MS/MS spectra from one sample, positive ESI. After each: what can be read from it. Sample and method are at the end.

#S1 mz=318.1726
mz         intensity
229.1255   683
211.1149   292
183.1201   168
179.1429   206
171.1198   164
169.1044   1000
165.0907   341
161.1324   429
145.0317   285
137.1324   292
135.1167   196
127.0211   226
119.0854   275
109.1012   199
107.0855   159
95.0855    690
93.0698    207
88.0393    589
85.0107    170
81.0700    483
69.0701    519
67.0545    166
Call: Ion formula C15H28NO4S+; adduct and structure open. (p = 0.98). RT 4.2 min.
Annotated peaks: 67.0545 C5H7+ | 69.0701 C5H9+ | 81.0700 C6H9+ | 85.0107 C4H5S+ | 88.0393 C3H6NO2+ | 93.0698 C7H9+ | 95.0855 C7H11+ | 107.0855 C8H11+ | 109.1012 C8H13+ | 119.0854 C9H11+ loss of C6H17NO4S | 127.0211 C6H7OS+ loss of C9H21NO3 | 135.1167 C10H15+ loss of C5H13NO4S | 137.1324 C10H17+ loss of C5H11NO4S | 145.0317 C6H9O2S+ loss of C9H19NO2 | 161.1324 C12H17+ loss of C3H11NO4S | 165.0907 C10H13O2+ loss of C5H15NO2S | 169.1044 C10H17S+ loss of C5H11NO4 | 171.1198 C10H19S+ loss of C5H9NO4 | 179.1429 C12H19O+ loss of C3H9NO3S | 183.1201 C11H19S+ loss of C4H9NO4 | 211.1149 C12H19OS+ loss of C3H9NO3 | 229.1255 C12H21O2S+ loss of C3H7NO2

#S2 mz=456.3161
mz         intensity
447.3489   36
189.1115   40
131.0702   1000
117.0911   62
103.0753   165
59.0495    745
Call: C21H46NO9+; most likely C21H42O9 as [M+NH4]+. No structure assigned. (p = 0.99). RT 4.3 min.
Annotated peaks: 59.0495 C3H7O+ | 103.0753 C5H11O2+ | 117.0911 C6H13O2+ | 131.0702 C6H11O3+
Possible structures for C21H42O9 [M+NH4]+ (probability): CC(O)COC(C)COC(C)COC(C)COC(C)COC(C)COC(C)C(=O)O (in silico): 0.15 | CC(O)COC(C)COC(C)COC(C)COC(C)COC(C)COCCC(=O)O: 0.05 | none of these: 0.80

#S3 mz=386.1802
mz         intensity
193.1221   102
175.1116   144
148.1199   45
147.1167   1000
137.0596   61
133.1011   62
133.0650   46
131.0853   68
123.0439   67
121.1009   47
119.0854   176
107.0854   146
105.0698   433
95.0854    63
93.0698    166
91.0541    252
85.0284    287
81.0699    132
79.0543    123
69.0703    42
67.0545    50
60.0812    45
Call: C18H28NO8+; most likely C18H24O8 as [M+NH4]+. No structure assigned. Class: Organooxygen compounds. (p = 0.98). RT 4.3 min.
Annotated peaks: 67.0545 C5H7+ | 69.0703 C5H9+ | 79.0543 C6H7+ | 81.0699 C6H9+ | 85.0284 C4H5O2+ | 91.0541 C7H7+ | 93.0698 C7H9+ | 95.0854 C7H11+ | 105.0698 C8H9+ | 107.0854 C8H11+ | 119.0854 C9H11+ | 121.1009 C9H13+ | 123.0439 C7H7O2+ | 131.0853 C10H11+ | 133.0650 C9H9O+ | 133.1011 C10H13+ | 137.0596 C8H9O2+ | 147.1167 C11H15+ | 175.1116 C12H15O+ | 193.1221 C12H17O2+ loss of C6H11NO6

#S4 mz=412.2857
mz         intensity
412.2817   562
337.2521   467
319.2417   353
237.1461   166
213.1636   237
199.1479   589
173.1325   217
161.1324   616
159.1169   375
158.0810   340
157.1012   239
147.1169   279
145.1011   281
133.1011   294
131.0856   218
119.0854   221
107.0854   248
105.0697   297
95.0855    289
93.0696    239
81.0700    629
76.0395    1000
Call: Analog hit: Glycoursodeoxycholic acid | CC(CCC(=O)NCC(=O)O)C1CCC2C3C(O)CC4CC(O)CCC4(C)C3CCC12C | [M+H-2H2O]+ | delta -2.0157 | -H2. Ion formula C26H38NO3+. The scaffold is a hypothesis. RT 4.3 min.
Annotated peaks: 76.0395 C2H6NO2+ | 81.0700 C6H9+ | 93.0696 C7H9+ | 95.0855 C7H11+ | 105.0697 C8H9+ | 107.0854 C8H11+ | 119.0854 C9H11+ | 131.0856 C10H11+ | 133.1011 C10H13+ | 145.1011 C11H13+ | 147.1169 C11H15+ | 157.1012 C12H13+ | 158.0810 C7H12NO3+ | 159.1169 C12H15+ | 161.1324 C12H17+ | 173.1325 C13H17+ | 199.1479 C15H19+ | 213.1636 C16H21+ loss of C10H17NO3 | 319.2417 C24H31+ loss of C2H7NO3 | 337.2521 C24H33O+ loss of C2H5NO2 | 412.2817 precursor

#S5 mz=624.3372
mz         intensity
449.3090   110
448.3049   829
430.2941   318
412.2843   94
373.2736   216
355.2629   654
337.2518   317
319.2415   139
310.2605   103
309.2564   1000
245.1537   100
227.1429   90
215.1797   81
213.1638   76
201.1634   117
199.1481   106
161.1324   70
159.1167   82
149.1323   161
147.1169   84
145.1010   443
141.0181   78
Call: C32H50NO11+; most likely C32H49NO11 as [M+H]+. No structure assigned. (p = 0.94). RT 4.3 min.
Annotated peaks: 141.0181 C6H5O4+ | 145.1010 C11H13+ | 147.1169 C11H15+ | 149.1323 C11H17+ | 159.1167 C12H15+ | 161.1324 C12H17+ | 199.1481 C15H19+ | 201.1634 C15H21+ | 213.1638 C16H21+ | 215.1797 C16H23+ | 227.1429 C16H19O+ | 245.1537 C16H21O2+ | 309.2564 C23H33+ | 319.2415 C24H31+ | 337.2518 C24H33O+ | 355.2629 C24H35O2+ | 373.2736 C24H37O3+ | 412.2843 C26H38NO3+ | 430.2941 C26H40NO4+ loss of C6H10O7 | 448.3049 C26H42NO5+ loss of C6H8O6

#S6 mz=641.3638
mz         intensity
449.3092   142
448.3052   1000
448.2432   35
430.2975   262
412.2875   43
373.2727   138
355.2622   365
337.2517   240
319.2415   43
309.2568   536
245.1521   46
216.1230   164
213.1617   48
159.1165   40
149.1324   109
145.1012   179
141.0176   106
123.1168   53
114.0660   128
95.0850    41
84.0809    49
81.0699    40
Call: C32H53N2O11+; most likely C32H49NO11 as [M+NH4]+. No structure assigned. (p = 0.96). RT 4.3 min.
Annotated peaks: 81.0699 C6H9+ | 84.0809 C5H10N+ | 95.0850 C7H11+ | 123.1168 C9H15+ | 141.0176 C6H5O4+ | 145.1012 C11H13+ | 149.1324 C11H17+ | 159.1165 C12H15+ | 216.1230 C10H18NO4+ | 309.2568 C23H33+ | 319.2415 C24H31+ | 337.2517 C24H33O+ | 355.2622 C24H35O2+ | 373.2727 C24H37O3+ | 430.2975 C29H38N2O+• | 448.3052 C26H42NO5+ loss of C6H11NO6
Possible structures for C32H49NO11 [M+NH4]+ (probability): CC(CCC(=O)NCC(=O)O)C1CCC2C3CCC4CC(OC(=O)C(O)C(O)C(O)C(O)C=O)CCC4(C)C3CC(=O)C12C (in silico): 0.08 | CC(CCC(=O)NCC(=O)O)C1CCC2C3CCC4CC(OC5OC(C(=O)O)C(O)C(O)C5O)CCC4(C)C3CC(=O)C12C (in silico): 0.06 | none of these: 0.86

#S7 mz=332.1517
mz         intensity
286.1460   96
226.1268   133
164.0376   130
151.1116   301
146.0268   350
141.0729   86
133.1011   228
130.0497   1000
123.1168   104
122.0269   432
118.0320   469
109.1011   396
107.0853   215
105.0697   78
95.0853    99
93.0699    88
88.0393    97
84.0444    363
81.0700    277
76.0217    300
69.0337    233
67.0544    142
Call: C15H26NO5S+; most likely C15H25NO5S as [M+H]+. No structure assigned. (p = 0.98). RT 4.3 min.
Annotated peaks: 67.0544 C5H7+ | 69.0337 C4H5O+ | 76.0217 C2H6NS+ | 81.0700 C6H9+ | 84.0444 C4H6NO+ | 88.0393 C3H6NO2+ | 93.0699 C7H9+ | 95.0853 C7H11+ | 105.0697 C8H9+ | 107.0853 C8H11+ | 109.1011 C8H13+ | 118.0320 C4H8NOS+ | 122.0269 C3H8NO2S+ | 123.1168 C9H15+ | 130.0497 C5H8NO3+ | 133.1011 C10H13+ loss of C5H13NO5S | 141.0729 C8H13S+ loss of C7H13NO5 | 146.0268 C5H8NO2S+ loss of C10H18O3 | 151.1116 C10H15O+ loss of C5H11NO4S | 164.0376 C5H10NO3S+ loss of C10H16O2 | 226.1268 C12H20NOS+ loss of C3H6O4 | 286.1460 C14H24NO3S+ loss of CH2O2

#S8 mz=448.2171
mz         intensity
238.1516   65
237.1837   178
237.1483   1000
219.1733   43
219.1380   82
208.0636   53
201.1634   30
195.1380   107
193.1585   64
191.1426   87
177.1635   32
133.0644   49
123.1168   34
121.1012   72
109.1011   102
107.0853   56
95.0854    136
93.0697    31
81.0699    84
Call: C20H34NO10+; most likely C20H30O10 as [M+NH4]+. No structure assigned. (p = 0.83). RT 4.3 min.
Annotated peaks: 81.0699 C6H9+ | 95.0854 C7H11+ | 107.0853 C8H11+ | 109.1011 C8H13+ | 121.1012 C9H13+ | 133.0644 C9H9O+ | 191.1426 C13H19O+ | 193.1585 C13H21O+ | 195.1380 C12H19O2+ | 219.1380 C14H19O2+ | 219.1733 C15H23O+ | 237.1483 C14H21O3+ | 237.1837 C15H25O2+

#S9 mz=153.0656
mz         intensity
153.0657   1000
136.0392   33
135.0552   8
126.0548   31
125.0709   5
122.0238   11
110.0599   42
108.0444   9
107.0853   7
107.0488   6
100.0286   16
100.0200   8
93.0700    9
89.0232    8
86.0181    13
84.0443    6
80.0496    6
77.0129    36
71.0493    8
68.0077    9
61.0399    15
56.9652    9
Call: Ion formula C7H9N2O2+; adduct and structure open. (p = 1.00). RT 4.3 min.
Annotated peaks: 71.0493 C4H7O+ loss of C3H2N2O | 77.0129 C4HN2+ loss of C3H8O2 | 80.0496 C5H6N+ loss of C2H3NO2 | 84.0443 C4H6NO+ loss of C3H3NO | 108.0444 C6H6NO+ loss of CH3NO | 110.0599 C6H8NO+ loss of HNCO | 122.0238 C6H4NO2+ loss of CH5N | 125.0709 C6H9N2O+ loss of CO | 126.0548 C6H8NO2+ loss of HCN | 135.0552 C7H7N2O+ loss of H2O | 136.0392 C7H6NO2+ loss of NH3 | 153.0657 precursor

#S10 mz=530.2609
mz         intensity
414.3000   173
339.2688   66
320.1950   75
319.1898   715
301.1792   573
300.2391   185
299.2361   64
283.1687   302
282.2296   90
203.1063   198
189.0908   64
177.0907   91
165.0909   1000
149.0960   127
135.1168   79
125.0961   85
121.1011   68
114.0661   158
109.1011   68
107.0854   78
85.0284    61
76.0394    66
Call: C25H40NO11+; most likely C25H36O11 as [M+NH4]+. No structure assigned. (p = 0.98). RT 4.3 min.
Annotated peaks: 85.0284 C4H5O2+ | 107.0854 C8H11+ | 109.1011 C8H13+ | 121.1011 C9H13+ | 125.0961 C8H13O+ | 135.1168 C10H15+ | 149.0960 C10H13O+ | 165.0909 C10H13O2+ | 177.0907 C11H13O2+ | 189.0908 C12H13O2+ | 203.1063 C13H15O2+ | 283.1687 C19H23O2+ | 299.2361 C21H31O+ | 301.1792 C19H25O3+ | 319.1898 C19H27O4+

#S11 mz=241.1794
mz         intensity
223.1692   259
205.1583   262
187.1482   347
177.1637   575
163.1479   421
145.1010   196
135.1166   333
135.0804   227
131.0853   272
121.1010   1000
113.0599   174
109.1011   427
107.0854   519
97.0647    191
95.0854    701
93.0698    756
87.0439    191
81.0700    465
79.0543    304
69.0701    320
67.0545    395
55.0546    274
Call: Ion formula C14H25O3+; adduct and structure open. (p = 0.99). RT 4.3 min.
Annotated peaks: 55.0546 C4H7+ loss of C10H18O3 | 67.0545 C5H7+ loss of C9H18O3 | 69.0701 C5H9+ loss of C9H16O3 | 79.0543 C6H7+ loss of C8H18O3 | 81.0700 C6H9+ loss of C8H16O3 | 87.0439 C4H7O2+ loss of C10H18O | 93.0698 C7H9+ loss of C7H16O3 | 95.0854 C7H11+ loss of C7H14O3 | 97.0647 C6H9O+ loss of C8H16O2 | 107.0854 C8H11+ loss of C6H14O3 | 109.1011 C8H13+ loss of C6H12O3 | 113.0599 C6H9O2+ loss of C8H16O | 121.1010 C9H13+ loss of C5H12O3 | 131.0853 C10H11+ loss of C4H14O3 | 135.1166 C10H15+ loss of C4H10O3 | 145.1010 C11H13+ loss of C3H12O3 | 163.1479 C12H19+ loss of C2H6O3 | 177.1637 C13H21+ loss of CH2O2 + H2O | 187.1482 C14H19+ loss of 3 H2O | 205.1583 C14H21O+ loss of 2 H2O | 223.1692 C14H23O2+ loss of H2O

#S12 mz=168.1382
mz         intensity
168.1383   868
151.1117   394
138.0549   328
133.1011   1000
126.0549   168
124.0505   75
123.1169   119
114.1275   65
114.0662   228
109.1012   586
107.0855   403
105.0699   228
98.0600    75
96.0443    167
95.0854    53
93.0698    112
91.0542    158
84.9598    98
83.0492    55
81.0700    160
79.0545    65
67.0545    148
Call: Ion formula C10H18NO+; adduct and structure open. (p = 0.99). RT 4.4 min.
Annotated peaks: 67.0545 C5H7+ loss of C5H11NO | 79.0545 C6H7+ loss of C4H11NO | 81.0700 C6H9+ loss of C4H9NO | 83.0492 C5H7O+ loss of C5H11N | 91.0542 C7H7+ loss of C3H11NO | 93.0698 C7H9+ loss of C3H9NO | 95.0854 C7H11+ loss of C3H7NO | 96.0443 C5H6NO+ loss of C5H12 | 98.0600 C5H8NO+ loss of C5H10 | 105.0699 C8H9+ loss of C2H9NO | 107.0855 C8H11+ loss of C2H7NO | 109.1012 C8H13+ loss of C2H5NO | 114.1275 C7H16N+ loss of C3H2O | 123.1169 C9H15+ loss of CH3NO | 133.1011 C10H13+ loss of H2O + NH3 | 151.1117 C10H15O+ loss of NH3 | 168.1383 precursor

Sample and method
Sample origin: Homo sapiens
Instrument: Q Exactive
Sample metadata: clinical group: type 1 diabetes, overweight; method: C18 RP-UHPLC, positive mode, Q Exactive; material: urine
Dataset: IIN - Seed Urine Data
Keywords: Urine, Diabetes, Human
Accession: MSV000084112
